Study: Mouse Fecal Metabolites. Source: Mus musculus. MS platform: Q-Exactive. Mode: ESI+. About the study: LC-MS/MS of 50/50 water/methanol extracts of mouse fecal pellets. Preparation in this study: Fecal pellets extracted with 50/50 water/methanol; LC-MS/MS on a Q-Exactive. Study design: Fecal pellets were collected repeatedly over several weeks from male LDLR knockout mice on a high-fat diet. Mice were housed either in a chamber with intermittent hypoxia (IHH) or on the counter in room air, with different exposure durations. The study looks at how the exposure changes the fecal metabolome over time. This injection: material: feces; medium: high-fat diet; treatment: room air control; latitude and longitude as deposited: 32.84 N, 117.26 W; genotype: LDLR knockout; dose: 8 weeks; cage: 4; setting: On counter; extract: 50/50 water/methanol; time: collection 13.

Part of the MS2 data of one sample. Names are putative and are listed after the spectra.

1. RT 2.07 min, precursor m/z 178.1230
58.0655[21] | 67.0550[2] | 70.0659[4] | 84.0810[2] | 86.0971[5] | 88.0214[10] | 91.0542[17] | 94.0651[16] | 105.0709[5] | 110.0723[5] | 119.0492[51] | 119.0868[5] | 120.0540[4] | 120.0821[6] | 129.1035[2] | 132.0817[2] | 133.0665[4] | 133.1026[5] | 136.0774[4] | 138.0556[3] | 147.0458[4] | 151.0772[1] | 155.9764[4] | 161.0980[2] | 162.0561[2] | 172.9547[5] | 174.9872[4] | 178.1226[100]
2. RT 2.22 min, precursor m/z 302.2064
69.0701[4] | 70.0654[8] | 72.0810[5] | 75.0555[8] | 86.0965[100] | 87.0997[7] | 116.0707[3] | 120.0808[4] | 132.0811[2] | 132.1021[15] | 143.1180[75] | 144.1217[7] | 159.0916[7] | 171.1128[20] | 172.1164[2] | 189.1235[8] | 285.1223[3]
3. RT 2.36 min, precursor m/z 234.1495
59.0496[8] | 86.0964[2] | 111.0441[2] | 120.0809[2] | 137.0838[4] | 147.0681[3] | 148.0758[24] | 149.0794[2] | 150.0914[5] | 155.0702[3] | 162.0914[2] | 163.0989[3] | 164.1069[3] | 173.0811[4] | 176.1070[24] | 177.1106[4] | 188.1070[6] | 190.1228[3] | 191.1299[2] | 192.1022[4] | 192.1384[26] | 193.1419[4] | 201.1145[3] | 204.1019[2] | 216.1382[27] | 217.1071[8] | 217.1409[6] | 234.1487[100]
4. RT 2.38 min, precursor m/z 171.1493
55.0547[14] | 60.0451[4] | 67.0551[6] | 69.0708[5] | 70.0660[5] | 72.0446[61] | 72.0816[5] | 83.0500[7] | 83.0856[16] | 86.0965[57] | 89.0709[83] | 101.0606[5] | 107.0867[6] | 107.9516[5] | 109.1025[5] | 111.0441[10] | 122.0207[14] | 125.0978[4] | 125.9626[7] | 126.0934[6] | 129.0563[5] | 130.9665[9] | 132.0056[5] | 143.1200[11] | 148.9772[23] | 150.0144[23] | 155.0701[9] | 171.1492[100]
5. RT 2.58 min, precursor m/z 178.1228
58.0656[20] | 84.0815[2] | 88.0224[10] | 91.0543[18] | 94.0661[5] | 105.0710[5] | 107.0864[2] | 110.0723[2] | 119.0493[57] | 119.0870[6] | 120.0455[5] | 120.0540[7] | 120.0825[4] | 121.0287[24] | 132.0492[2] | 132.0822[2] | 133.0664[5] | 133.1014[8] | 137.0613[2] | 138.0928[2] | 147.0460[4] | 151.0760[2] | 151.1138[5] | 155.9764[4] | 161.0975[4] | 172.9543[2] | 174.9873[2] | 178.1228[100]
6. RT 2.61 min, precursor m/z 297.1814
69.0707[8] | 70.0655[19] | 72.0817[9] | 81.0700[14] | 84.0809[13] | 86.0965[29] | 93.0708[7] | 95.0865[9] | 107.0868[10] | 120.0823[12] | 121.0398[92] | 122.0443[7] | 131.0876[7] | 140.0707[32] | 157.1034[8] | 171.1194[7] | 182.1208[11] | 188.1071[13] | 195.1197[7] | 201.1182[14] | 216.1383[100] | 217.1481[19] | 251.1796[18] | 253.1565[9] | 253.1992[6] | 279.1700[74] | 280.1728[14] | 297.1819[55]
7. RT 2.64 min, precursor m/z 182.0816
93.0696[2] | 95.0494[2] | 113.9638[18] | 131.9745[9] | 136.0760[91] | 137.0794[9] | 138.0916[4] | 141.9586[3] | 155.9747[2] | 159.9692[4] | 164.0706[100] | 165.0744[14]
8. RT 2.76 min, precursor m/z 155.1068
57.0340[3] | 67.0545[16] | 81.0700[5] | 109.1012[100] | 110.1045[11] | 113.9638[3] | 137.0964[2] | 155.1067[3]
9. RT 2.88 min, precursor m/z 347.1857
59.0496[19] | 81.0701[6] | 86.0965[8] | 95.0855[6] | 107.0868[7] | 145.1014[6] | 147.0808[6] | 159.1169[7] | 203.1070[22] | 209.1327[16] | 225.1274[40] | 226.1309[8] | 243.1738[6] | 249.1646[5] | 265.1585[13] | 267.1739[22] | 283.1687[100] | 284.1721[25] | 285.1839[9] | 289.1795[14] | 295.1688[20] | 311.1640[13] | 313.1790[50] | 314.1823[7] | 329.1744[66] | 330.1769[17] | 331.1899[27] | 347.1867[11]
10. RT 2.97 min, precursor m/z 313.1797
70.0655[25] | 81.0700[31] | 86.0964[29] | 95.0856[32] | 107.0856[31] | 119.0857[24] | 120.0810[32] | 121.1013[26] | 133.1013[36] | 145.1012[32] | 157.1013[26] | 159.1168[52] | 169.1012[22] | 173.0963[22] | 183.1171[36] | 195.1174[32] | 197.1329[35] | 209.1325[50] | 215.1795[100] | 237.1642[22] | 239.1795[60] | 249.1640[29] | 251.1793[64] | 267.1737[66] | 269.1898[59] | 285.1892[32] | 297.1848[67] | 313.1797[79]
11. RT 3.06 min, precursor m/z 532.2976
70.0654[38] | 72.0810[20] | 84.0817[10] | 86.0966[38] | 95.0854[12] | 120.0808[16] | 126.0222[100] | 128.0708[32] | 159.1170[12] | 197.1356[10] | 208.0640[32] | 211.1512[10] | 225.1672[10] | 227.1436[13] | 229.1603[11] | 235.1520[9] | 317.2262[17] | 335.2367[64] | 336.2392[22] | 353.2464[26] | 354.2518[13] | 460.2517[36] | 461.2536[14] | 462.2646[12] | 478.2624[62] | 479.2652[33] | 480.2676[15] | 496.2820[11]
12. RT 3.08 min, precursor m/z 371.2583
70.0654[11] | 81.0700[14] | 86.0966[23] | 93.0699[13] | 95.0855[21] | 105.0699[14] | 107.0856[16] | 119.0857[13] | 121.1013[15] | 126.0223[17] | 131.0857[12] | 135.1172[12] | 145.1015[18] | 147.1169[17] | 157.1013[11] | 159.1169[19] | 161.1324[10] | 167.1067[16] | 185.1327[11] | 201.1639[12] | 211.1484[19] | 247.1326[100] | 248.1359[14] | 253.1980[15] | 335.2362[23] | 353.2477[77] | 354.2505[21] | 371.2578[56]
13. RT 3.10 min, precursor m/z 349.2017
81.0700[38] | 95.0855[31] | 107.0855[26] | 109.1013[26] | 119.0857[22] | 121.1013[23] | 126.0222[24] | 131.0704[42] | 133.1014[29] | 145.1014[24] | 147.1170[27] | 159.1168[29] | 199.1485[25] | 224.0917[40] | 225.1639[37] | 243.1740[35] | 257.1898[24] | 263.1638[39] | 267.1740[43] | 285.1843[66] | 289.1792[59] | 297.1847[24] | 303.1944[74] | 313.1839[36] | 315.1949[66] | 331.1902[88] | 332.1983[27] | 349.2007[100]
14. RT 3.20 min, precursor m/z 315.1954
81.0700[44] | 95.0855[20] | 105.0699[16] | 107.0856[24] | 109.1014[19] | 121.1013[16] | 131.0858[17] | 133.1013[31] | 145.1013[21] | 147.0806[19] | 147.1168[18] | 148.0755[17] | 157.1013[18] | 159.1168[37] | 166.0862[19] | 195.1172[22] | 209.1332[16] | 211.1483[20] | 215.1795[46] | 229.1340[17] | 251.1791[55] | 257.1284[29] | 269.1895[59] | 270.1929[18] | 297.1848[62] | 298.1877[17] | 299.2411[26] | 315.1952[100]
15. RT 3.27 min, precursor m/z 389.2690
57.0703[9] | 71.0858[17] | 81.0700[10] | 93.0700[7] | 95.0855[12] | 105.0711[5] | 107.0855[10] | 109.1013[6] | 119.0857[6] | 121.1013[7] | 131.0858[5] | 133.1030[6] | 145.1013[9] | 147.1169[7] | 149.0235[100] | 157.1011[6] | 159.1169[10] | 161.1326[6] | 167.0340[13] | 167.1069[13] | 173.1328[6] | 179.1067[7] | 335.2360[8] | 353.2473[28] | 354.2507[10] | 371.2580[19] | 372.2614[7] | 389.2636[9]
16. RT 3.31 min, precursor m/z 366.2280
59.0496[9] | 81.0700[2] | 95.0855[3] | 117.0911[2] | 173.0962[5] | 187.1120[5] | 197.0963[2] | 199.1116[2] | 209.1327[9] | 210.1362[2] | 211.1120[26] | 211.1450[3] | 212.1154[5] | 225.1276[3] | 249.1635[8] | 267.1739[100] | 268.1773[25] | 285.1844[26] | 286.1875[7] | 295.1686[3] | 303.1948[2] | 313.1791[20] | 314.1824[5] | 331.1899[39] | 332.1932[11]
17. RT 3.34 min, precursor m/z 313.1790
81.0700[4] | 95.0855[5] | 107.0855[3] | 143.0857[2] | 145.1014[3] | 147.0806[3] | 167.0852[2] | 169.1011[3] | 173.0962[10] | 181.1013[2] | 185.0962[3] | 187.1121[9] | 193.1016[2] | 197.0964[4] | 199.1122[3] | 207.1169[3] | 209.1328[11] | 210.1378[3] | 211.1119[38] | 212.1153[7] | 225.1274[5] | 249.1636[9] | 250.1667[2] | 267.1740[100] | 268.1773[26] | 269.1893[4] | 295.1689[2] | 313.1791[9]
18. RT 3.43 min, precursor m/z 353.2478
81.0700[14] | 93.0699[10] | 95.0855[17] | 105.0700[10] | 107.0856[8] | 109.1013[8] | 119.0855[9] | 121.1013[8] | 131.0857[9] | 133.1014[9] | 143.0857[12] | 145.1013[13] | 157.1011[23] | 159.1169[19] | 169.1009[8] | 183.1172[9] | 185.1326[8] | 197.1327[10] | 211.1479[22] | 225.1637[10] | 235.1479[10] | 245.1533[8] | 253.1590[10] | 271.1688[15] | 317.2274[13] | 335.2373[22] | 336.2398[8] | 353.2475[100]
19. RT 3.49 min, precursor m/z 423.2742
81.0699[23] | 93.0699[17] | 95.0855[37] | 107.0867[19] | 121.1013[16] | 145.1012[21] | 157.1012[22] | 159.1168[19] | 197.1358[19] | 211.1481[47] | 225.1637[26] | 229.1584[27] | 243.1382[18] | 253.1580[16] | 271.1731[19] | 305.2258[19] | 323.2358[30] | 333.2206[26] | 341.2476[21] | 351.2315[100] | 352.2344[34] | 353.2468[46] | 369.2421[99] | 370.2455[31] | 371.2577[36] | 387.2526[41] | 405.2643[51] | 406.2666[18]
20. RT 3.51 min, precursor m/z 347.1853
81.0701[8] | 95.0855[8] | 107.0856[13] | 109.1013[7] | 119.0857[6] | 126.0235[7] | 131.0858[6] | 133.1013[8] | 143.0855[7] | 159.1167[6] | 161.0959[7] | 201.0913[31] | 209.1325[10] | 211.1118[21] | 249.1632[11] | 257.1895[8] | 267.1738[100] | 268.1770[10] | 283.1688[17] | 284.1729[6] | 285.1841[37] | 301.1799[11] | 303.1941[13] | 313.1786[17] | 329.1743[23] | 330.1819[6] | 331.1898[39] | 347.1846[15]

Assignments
1 (178.1230): Composition C11H16NO+; not identified further. Confidence 0.99.
Peak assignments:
  178.1226 C11H16NO+ (precursor)
  119.0868 C9H11+ loss of C2H5NO
  119.0492 C8H7O+ loss of C3H9N
  105.0709 C8H9+ loss of C3H7NO
  94.0651 C6H8N+ loss of C5H8O
  91.0542 C7H7+ loss of C4H9NO
  86.0971 C5H12N+ loss of C6H4O
  70.0659 C4H8N+
  58.0655 C3H8N+
2 (302.2064): Likely formula C14H27N3O4 ([M+H]+, ion C14H28N3O4+).
Possible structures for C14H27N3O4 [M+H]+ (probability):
  13% CC(C)CC(N)C(=O)NCC(=O)NC(CC(C)C)C(=O)O
  8% Leu-Gly-Ile, CCC(C)C(NC(=O)CNC(=O)C(N)CC(C)C)C(=O)O
  7% Ile-Gly-Leu, CCC(C)C(N)C(=O)NCC(=O)NC(CC(C)C)C(=O)O
  5% Ile-Gly-Ile, CCC(C)C(N)C(=O)NCC(=O)NC(C(=O)O)C(C)CC
  67% none of these
Peak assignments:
  189.1235 C8H17N2O3+
  171.1128 C8H15N2O2+
  159.0916 C10H11N2+
  143.1180 C7H15N2O+
  132.1021 C6H14NO2+
  120.0808 C8H10N+
  86.0965 C5H12N+
  75.0555 C2H7N2O+
  72.0810 C4H10N+
  70.0654 C4H8N+
  69.0701 C5H9+
3 (234.1495): Composition C14H20NO2+; not identified further. Confidence 0.97.
Peak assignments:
  234.1487 C14H20NO2+ (precursor)
  216.1382 C14H18NO+ loss of H2O
  204.1019 C12H14NO2+ loss of C2H6
  201.1145 C13H15NO+•
  192.1384 C12H18NO+ loss of C2H2O
  192.1022 C11H14NO2+ loss of C3H6
  190.1228 C12H16NO+ loss of C2H4O
  188.1070 C12H14NO+ loss of C2H6O
  176.1070 C11H14NO+ loss of C3H6O
  164.1069 C10H14NO+ loss of C4H6O
  163.0989 C10H13NO+•
  162.0914 C10H12NO+ loss of C4H8O
  150.0914 C9H12NO+ loss of C5H8O
  148.0758 C9H10NO+ loss of C5H10O
  147.0681 C9H9NO+•
  137.0838 C8H11NO+•
  120.0809 C8H10N+
  111.0441 C6H7O2+
  86.0964 C5H12N+
  59.0496 C3H7O+
4 (171.1493): Likely formula C9H18N2O ([M+H]+, ion C9H19N2O+). Confidence 0.92.
Possible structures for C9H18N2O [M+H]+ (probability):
  16% 3-Cyclohexyl-1,1-dimethylurea, CN(C)C(=O)NC1CCCCC1
  84% none of these
Peak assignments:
  171.1492 C9H19N2O+ (precursor)
  107.0867 C8H11+ loss of CH8N2O
  89.0709 C3H9N2O+ loss of C6H10
  86.0965 C5H12N+ loss of C4H7NO
  83.0856 C6H11+ loss of C3H8N2O
  83.0500 C5H7O+ loss of C4H12N2
  72.0816 C4H10N+ loss of C5H9NO
  72.0446 C3H6NO+ loss of C6H13N
  70.0660 C4H8N+
  69.0708 C5H9+
  67.0551 C5H7+
  60.0451 C2H6NO+
  55.0547 C4H7+
5 (178.1228): Composition C11H16NO+; not identified further. Confidence 1.00.
Possible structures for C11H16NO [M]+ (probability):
  39% trimethyl(phenacyl)azanium, C[N+](C)(C)CC(=O)c1ccccc1
  6% (2-formylphenyl)methyl-trimethylazanium, C[N+](C)(C)Cc1ccccc1C=O
  5% (3-formylphenyl)methyl-trimethylazanium, C[N+](C)(C)Cc1cccc(C=O)c1
  50% none of these
Peak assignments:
  178.1228 C11H16NO+ (precursor)
  133.1014 C10H13+ loss of CH3NO
  120.0455 C7H6NO+ loss of C4H10
  119.0493 C8H7O+ loss of C3H9N
  105.0710 C8H9+ loss of C3H7NO
  94.0661 C6H8N+ loss of C5H8O
  91.0543 C7H7+ loss of C4H9NO
  58.0656 C3H8N+
6 (297.1814): Composition C15H25N2O4+; not identified further.
Peak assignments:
  297.1819 C15H25N2O4+ (precursor)
  279.1700 C15H23N2O3+ loss of H2O
  253.1565 C13H21N2O3+ loss of C2H4O
  216.1383 C14H18NO+ loss of CH7NO3
  188.1071 C12H14NO+
  140.0707 C7H10NO2+
  121.0398 C6H5N2O+
  95.0865 C7H11+
  93.0708 C7H9+
  86.0965 C5H12N+
  84.0809 C5H10N+
  81.0700 C6H9+
  72.0817 C4H10N+
  70.0655 C4H8N+
  69.0707 C5H9+
7 (182.0816): Likely formula C9H11NO3 ([M+H]+, ion C9H12NO3+).
Peak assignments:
  164.0706 C9H10NO2+ loss of H2O
  138.0916 C8H12NO+ loss of CO2
  136.0760 C8H10NO+ loss of CH2O2
8 (155.1068): Likely formula C9H14O2 ([M+H]+, ion C9H15O2+). Confidence 0.91.
Peak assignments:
  155.1067 C9H15O2+ (precursor)
  109.1012 C8H13+ loss of CH2O2
  81.0700 C6H9+ loss of C3H6O2
  67.0545 C5H7+ loss of C4H8O2
9 (347.1857): Composition C20H27O5+; not identified further.
Peak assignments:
  347.1867 C20H27O5+ (precursor)
  329.1744 C20H25O4+ loss of H2O
  311.1640 C20H23O3+ loss of 2 H2O
  289.1795 C18H25O3+ loss of C2H2O2
  285.1839 C19H25O2+ loss of CH2O3
  283.1687 C19H23O2+ loss of CH2O2 + H2O
  267.1739 C19H23O+ loss of CH4O4
  265.1585 C19H21O+ loss of CH6O4
  249.1646 C19H21+ loss of CH6O5
  243.1738 C17H23O+
  225.1274 C16H17O+
  209.1327 C16H17+
  203.1070 C13H15O2+
  159.1169 C12H15+
  147.0808 C10H11O+
  145.1014 C11H13+
  95.0855 C7H11+
  81.0701 C6H9+
  59.0496 C3H7O+
10 (313.1797): Formula only (level 4): ion C20H25O3+; adduct uncertain.
Peak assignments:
  313.1797 C20H25O3+ (precursor)
  269.1898 C19H25O+ loss of CO2
  267.1737 C19H23O+ loss of CH2O2
  251.1793 C19H23+ loss of CH2O3
  249.1640 C19H21+ loss of CH2O2 + H2O
  239.1795 C18H23+ loss of C2H2O3
  237.1642 C18H21+ loss of C2H4O3
  215.1795 C16H23+ loss of C4H2O3
  209.1325 C16H17+
  197.1329 C15H17+
  195.1174 C15H15+
  183.1171 C14H15+
  173.0963 C12H13O+
  169.1012 C13H13+
  159.1168 C12H15+
  157.1013 C12H13+
  145.1012 C11H13+
  133.1013 C10H13+
  121.1013 C9H13+
  119.0857 C9H11+
  107.0856 C8H11+
  95.0856 C7H11+
  81.0700 C6H9+
11 (532.2976): Likely formula C26H45NO8S ([M+H]+, ion C26H46NO8S+). Likely class: Steroids and steroid derivatives. Confidence 0.91.
Possible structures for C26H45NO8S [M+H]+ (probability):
  4% CC(CCC(=O)NCCS(=O)(=O)O)C1CCC2(O)C3C(O)CC4CC(O)CC(O)C4(C)C3CCC12C
  3% CC(CCC(=O)NCCS(=O)(=O)O)C1CCC2C3C(O)C(O)C4CC(O)CCC4(C)C3CC(O)C12C (in silico)
  3% CC(CCC(=O)NCCS(=O)(=O)O)C1C(O)CC2C3C(O)C(O)C4CC(O)CCC4(C)C3CCC21C (in silico)
  90% none of these
Peak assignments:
  479.2652 C23H43O8S+ loss of C3H3N
  478.2624 C26H40NO5S+ loss of 3 H2O
  460.2517 C26H38NO4S+ loss of H8O4
  353.2464 C24H33O2+
  335.2367 C24H31O+
  317.2262 C24H29+
  235.1520 C15H23S+
  229.1603 C16H21O+
  227.1436 C16H19O+
  225.1672 C14H25S+
  211.1512 C13H23S+
  208.0640 C7H14NO4S+
  197.1356 C12H21S+
  159.1170 C12H15+
  128.0708 C6H10NO2+
  126.0222 C2H8NO3S+
  120.0808 C8H10N+
  95.0854 C7H11+
  86.0966 C5H12N+
  84.0817 C5H10N+
  72.0810 C4H10N+
  70.0654 C4H8N+
12 (371.2583): Precursor ion composition C24H35O3+; no structure assigned.
Peak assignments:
  371.2578 C24H35O3+ (precursor)
  353.2477 C24H33O2+ loss of H2O
  335.2362 C24H31O+ loss of 2 H2O
  247.1326 C15H19O3+
  211.1484 C16H19+
  201.1639 C15H21+
  185.1327 C14H17+
  167.1067 C10H15O2+
  161.1324 C12H17+
  159.1169 C12H15+
  157.1013 C12H13+
  147.1169 C11H15+
  145.1015 C11H13+
  135.1172 C10H15+
  131.0857 C10H11+
  121.1013 C9H13+
  119.0857 C9H11+
  107.0856 C8H11+
  105.0699 C8H9+
  95.0855 C7H11+
  93.0699 C7H9+
  81.0700 C6H9+
13 (349.2017): Composition C20H29O5+; not identified further. Confidence 1.00.
Peak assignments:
  349.2007 C20H29O5+ (precursor)
  332.1983 C20H28O4+•
  331.1902 C20H27O4+ loss of H2O
  303.1944 C19H27O3+ loss of CH2O2
  289.1792 C18H25O3+ loss of C2H4O2
  285.1843 C19H25O2+ loss of CH2O2 + H2O
  267.1740 C19H23O+ loss of CH6O4
  263.1638 C16H23O3+ loss of C4H6O2
  257.1898 C18H25O+ loss of C2H4O4
  243.1740 C17H23O+
  225.1639 C17H21+
  199.1485 C15H19+
  159.1168 C12H15+
  147.1170 C11H15+
  145.1014 C11H13+
  133.1014 C10H13+
  131.0704 C6H11O3+
  121.1013 C9H13+
  119.0857 C9H11+
  109.1013 C8H13+
  107.0855 C8H11+
  95.0855 C7H11+
  81.0700 C6H9+
14 (315.1954): Composition C20H27O3+; not identified further. Likely class: Prenol lipids.
Peak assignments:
  315.1952 C20H27O3+ (precursor)
  297.1848 C20H25O2+ loss of H2O
  269.1895 C19H25O+ loss of CH2O2
  251.1791 C19H23+ loss of CH2O2 + H2O
  215.1795 C16H23+
  211.1483 C16H19+
  209.1332 C16H17+
  195.1172 C15H15+
  159.1168 C12H15+
  157.1013 C12H13+
  147.1168 C11H15+
  147.0806 C10H11O+
  145.1013 C11H13+
  133.1013 C10H13+
  131.0858 C10H11+
  121.1013 C9H13+
  109.1014 C8H13+
  107.0856 C8H11+
  105.0699 C8H9+
  95.0855 C7H11+
  81.0700 C6H9+
15 (389.2690): Composition C24H37O4+; not identified further. Likely class: Steroids and steroid derivatives.
Peak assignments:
  371.2580 C24H35O3+ loss of H2O
  353.2473 C24H33O2+ loss of 2 H2O
  335.2360 C24H31O+ loss of 3 H2O
  179.1067 C11H15O2+
  173.1328 C13H17+
  167.1069 C10H15O2+
  167.0340 C8H7O4+
  161.1326 C12H17+
  159.1169 C12H15+
  157.1011 C12H13+
  149.0235 C8H5O3+
  147.1169 C11H15+
  145.1013 C11H13+
  131.0858 C10H11+
  121.1013 C9H13+
  119.0857 C9H11+
  109.1013 C8H13+
  107.0855 C8H11+
  95.0855 C7H11+
  93.0700 C7H9+
  81.0700 C6H9+
  71.0858 C5H11+
  57.0703 C4H9+
16 (366.2280): Likely formula C20H28O5 ([M+NH4]+, ion C20H32NO5+). Likely class: Prenol lipids. Confidence 0.95.
Peak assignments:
  331.1899 C20H27O4+ loss of H2O + NH3
  313.1791 C20H25O3+ loss of 2 H2O + NH3
  285.1844 C19H25O2+ loss of CH7NO3
  267.1739 C19H23O+ loss of CH9NO4
  249.1635 C19H21+
  187.1120 C13H15O+
  173.0962 C12H13O+
  59.0496 C3H7O+
17 (313.1790): Composition C20H25O3+; not identified further.
Peak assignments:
  313.1791 C20H25O3+ (precursor)
  269.1893 C19H25O+ loss of CO2
  267.1740 C19H23O+ loss of CH2O2
  249.1636 C19H21+ loss of CH2O2 + H2O
  225.1274 C16H17O+ loss of C4H8O2
  211.1119 C15H15O+
  209.1328 C16H17+
  197.0964 C14H13O+
  187.1121 C13H15O+
  173.0962 C12H13O+
  95.0855 C7H11+
  81.0700 C6H9+
18 (353.2478): Composition C24H33O2+; not identified further. Likely class: Steroids and steroid derivatives. Possibly formed in the source.
Peak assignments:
  353.2475 C24H33O2+ (precursor)
  335.2373 C24H31O+ loss of H2O
  317.2274 C24H29+ loss of 2 H2O
  271.1688 C18H23O2+ loss of C6H10
  253.1590 C18H21O+
  245.1533 C16H21O2+
  235.1479 C18H19+
  225.1637 C17H21+
  211.1479 C16H19+
  197.1327 C15H17+
  185.1326 C14H17+
  183.1172 C14H15+
  169.1009 C13H13+
  159.1169 C12H15+
  157.1011 C12H13+
  145.1013 C11H13+
  143.0857 C11H11+
  133.1014 C10H13+
  131.0857 C10H11+
  121.1013 C9H13+
  119.0855 C9H11+
  109.1013 C8H13+
  107.0856 C8H11+
  105.0700 C8H9+
  95.0855 C7H11+
  93.0699 C7H9+
  81.0700 C6H9+
19 (423.2742): Likely formula C24H38O6 ([M+H]+, ion C24H39O6+). Likely class: Steroids and steroid derivatives. Confidence 0.97.
Possible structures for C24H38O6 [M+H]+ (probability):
  23% CC(CCC(=O)O)C1CCC2C3C(O)CC4CC(O)CCC4(C)C3C(=O)C(O)C12C
  14% CC(CCC(=O)O)C1CCC2C3C(=O)C(O)C4CC(O)CCC4(C)C3CC(O)C12C
  4% CC(CCC(=O)O)C1CCC2C3C(O)CC4CC(O)CCC4(C)C3(O)CC(=O)C12C
  59% none of these
Peak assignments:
  405.2643 C24H37O5+ loss of H2O
  387.2526 C24H35O4+ loss of 2 H2O
  369.2421 C24H33O3+ loss of 3 H2O
  351.2315 C24H31O2+ loss of H8O4
  341.2476 C23H33O2+ loss of CH6O4
  333.2206 C24H29O+ loss of H10O5
  323.2358 C23H31O+
  305.2258 C23H29+
  229.1584 C16H21O+
  225.1637 C17H21+
  211.1481 C16H19+
  159.1168 C12H15+
  157.1012 C12H13+
  145.1012 C11H13+
  121.1013 C9H13+
  107.0867 C8H11+
  95.0855 C7H11+
  93.0699 C7H9+
  81.0699 C6H9+
20 (347.1853): Composition C20H27O5+; not identified further.
Peak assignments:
  347.1846 C20H27O5+ (precursor)
  329.1743 C20H25O4+ loss of H2O
  303.1941 C19H27O3+ loss of CO2
  301.1799 C19H25O3+ loss of CH2O2
  285.1841 C19H25O2+ loss of CH2O3
  283.1688 C19H23O2+ loss of CH2O2 + H2O
  267.1738 C19H23O+ loss of CH4O4
  257.1895 C18H25O+ loss of C2H2O4
  249.1632 C19H21+ loss of CH6O5
  211.1118 C15H15O+
  209.1325 C16H17+
  201.0913 C13H13O2+
  161.0959 C11H13O+
  159.1167 C12H15+
  143.0855 C11H11+
  133.1013 C10H13+
  131.0858 C10H11+
  119.0857 C9H11+
  109.1013 C8H13+
  107.0856 C8H11+
  95.0855 C7H11+
  81.0701 C6H9+
